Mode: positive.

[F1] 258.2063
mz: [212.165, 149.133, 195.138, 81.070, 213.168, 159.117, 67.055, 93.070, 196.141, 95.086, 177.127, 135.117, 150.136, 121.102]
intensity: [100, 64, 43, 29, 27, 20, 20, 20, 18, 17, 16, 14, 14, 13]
assignment: ["C12H22NO2+ loss of C2H6O", "C11H17+ loss of C3H11NO3", "C12H19O2+ loss of C2H9NO", "C6H9+ loss of C8H19NO3", null, "C12H15+ loss of C2H13NO3", "C5H7+ loss of C9H21NO3", "C7H9+ loss of C7H19NO3", null, "C7H11+ loss of C7H17NO3", "C12H17O+ loss of C2H11NO2", "C10H15+ loss of C4H13NO3", null, "C9H13+ loss of C5H15NO3"]
Interpretation: Ion formula C14H28NO3+; adduct and structure open. Estimated probability 0.98. Eluted at 3.6 min.
Ranked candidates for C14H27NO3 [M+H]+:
  10% CCOC(=O)CCCCCCCCCCC(N)=O (in silico)
  90% something else

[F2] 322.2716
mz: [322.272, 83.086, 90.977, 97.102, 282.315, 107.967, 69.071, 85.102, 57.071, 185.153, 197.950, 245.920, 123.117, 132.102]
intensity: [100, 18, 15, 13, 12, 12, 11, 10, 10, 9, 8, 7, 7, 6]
assignment: ["C18H37NNaO2+ precursor", "C6H11+", null, "C7H13+", null, null, "C5H9+", "C6H13+", "C4H9+", "C11H21O2+ loss of C7H16NNa", null, null, "C9H15+ loss of C9H22NNaO2", "C6H14NO2+ loss of C12H23Na"]
Interpretation: Ion formula C18H37NNaO2+; adduct and structure open. Another ion of the same compound would help confirm this. Estimated probability 0.98. Eluted at 5.5 min.

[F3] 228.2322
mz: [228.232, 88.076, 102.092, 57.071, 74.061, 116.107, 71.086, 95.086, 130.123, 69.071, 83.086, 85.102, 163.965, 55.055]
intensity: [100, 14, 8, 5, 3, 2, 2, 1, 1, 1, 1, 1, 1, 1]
assignment: ["C14H30NO+ precursor", "C4H10NO+ loss of C10H20", "C5H12NO+ loss of C9H18", "C4H9+ loss of C10H21NO", "C3H8NO+ loss of C11H22", "C6H14NO+ loss of C8H16", "C5H11+ loss of C9H19NO", "C7H11+ loss of C7H19NO", "C7H16NO+ loss of C7H14", "C5H9+ loss of C9H21NO", "C6H11+ loss of C8H19NO", "C6H13+ loss of C8H17NO", null, "C4H7+ loss of C10H23NO"]
Interpretation: Ion formula C14H30NO+; adduct and structure open. Estimated probability 1.00. Eluted at 5.8 min.

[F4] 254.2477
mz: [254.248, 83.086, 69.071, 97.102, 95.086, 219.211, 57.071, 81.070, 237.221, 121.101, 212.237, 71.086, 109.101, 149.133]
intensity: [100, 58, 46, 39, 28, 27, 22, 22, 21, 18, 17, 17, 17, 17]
assignment: ["C16H32NO+ precursor", "C6H11+ loss of C10H21NO", "C5H9+ loss of C11H23NO", "C7H13+ loss of C9H19NO", "C7H11+ loss of C9H21NO", "C16H27+ loss of H2O + NH3", "C4H9+ loss of C12H23NO", "C6H9+ loss of C10H23NO", "C16H29O+ loss of NH3", "C9H13+ loss of C7H19NO", null, "C5H11+ loss of C11H21NO", "C8H13+ loss of C8H19NO", null]
Interpretation: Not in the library, but it fragments like FA 22:1 amide offset by -84.0939 = -C6H12. That gives C16H31NO ([M+H]+). Reads as C6H12 fewer (shorter chain). The scaffold is a hypothesis. Eluted at 6.1 min.

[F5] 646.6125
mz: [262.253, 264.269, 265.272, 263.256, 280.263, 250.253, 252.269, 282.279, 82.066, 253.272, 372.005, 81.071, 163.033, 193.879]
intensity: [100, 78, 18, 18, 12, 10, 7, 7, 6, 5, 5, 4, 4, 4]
assignment: ["C18H32N+", "C18H34N+", null, null, "C18H34NO+", "C17H32N+", "C17H34N+", "C18H36NO+", "C5H8N+", null, null, "C6H9+", null, null]
Interpretation: Fragments are those of a ceramide. Mass fits Cer 42:3;O2, C42H79NO3, as [M+H]+. Eluted at 7.7 min.

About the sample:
MS platform: Q Exactive
Study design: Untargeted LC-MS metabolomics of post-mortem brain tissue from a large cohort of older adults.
Run type: blank
Data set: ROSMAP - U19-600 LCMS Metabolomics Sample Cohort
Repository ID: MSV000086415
